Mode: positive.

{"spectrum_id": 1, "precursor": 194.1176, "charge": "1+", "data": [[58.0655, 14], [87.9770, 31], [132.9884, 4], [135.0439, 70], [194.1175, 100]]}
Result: Ion C11H16NO2+, likely [M+H]+ of C11H15NO2; structure open. (p = 0.91). RT 698 s.
Assigned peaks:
- 58.0655: C3H8N+
- 135.0439: C8H7O2+ (loss of C3H9N)
- 194.1175: precursor
Possible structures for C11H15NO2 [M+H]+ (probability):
- 12% 1,3-Benzodioxolylbutanamine, CCC(N)Cc1ccc2c(c1)OCO2
- 6% CNC(C)Cc1cccc(C(=O)O)c1 (in silico)
- 82% other

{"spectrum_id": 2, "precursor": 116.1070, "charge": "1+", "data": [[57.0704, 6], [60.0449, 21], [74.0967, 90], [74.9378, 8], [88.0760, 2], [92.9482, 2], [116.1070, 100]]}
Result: Ion formula C6H14NO+; adduct and structure open. (p = 1.00). RT 560 s.
Assigned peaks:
- 57.0704: C4H9+ (loss of C2H5NO)
- 60.0449: C2H6NO+ (loss of C4H8)
- 74.0967: C4H12N+ (loss of C2H2O)
- 116.1070: precursor

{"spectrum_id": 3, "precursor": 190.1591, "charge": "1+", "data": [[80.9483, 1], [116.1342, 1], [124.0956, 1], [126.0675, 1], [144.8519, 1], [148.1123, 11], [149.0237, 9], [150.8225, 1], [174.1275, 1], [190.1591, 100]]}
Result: Ion formula C13H20N+; adduct and structure open. (p = 1.00). RT 562 s.
Assigned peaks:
- 148.1123: C10H14N+ (loss of C3H6)
- 174.1275: C12H16N+ (loss of CH4)
- 190.1591: precursor

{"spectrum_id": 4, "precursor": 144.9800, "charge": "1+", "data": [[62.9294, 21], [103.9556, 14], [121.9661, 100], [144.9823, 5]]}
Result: No confident match or formula. RT 695 s.

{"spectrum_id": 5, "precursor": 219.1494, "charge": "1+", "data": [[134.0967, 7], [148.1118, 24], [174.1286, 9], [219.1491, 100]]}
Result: Ion C13H19N2O+, likely [M+H]+ of C13H18N2O; structure open. Class: Carboxylic acids and derivatives. (p = 0.93). RT 568 s.
Assigned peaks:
- 134.0967: C9H12N+ (loss of C4H7NO)
- 148.1118: C10H14N+ (loss of C3H5NO)
- 174.1286: C12H16N+ (loss of CH3NO)
- 219.1491: precursor
Possible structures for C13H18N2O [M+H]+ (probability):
- 11% 3-(1-phenylethyl)-1,4-diazepan-2-one, CC(c1ccccc1)C1NCCCNC1=O
- 89% other

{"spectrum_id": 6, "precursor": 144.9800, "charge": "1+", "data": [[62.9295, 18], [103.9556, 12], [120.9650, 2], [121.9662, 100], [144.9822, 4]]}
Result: Not annotated. RT 571 s.

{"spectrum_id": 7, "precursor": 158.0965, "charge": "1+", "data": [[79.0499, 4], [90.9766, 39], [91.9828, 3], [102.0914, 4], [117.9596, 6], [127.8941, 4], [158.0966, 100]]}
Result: No annotation. RT 647 s.

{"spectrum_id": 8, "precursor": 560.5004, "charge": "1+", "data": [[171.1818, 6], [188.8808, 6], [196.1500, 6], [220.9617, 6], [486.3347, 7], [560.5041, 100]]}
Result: Unassigned. RT 623 s.

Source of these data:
Organism or sample type: Rattus norvegicus
Instrument: Q Exactive
Sample: extract: 50% MeOH; method: C18 reverse phase, positive mode, Q Exactive; material: cecum; setting: site NY
Study: CMI - SEED - Cecum Metabolomics
Tags: rat, cecum, SEED, CMI
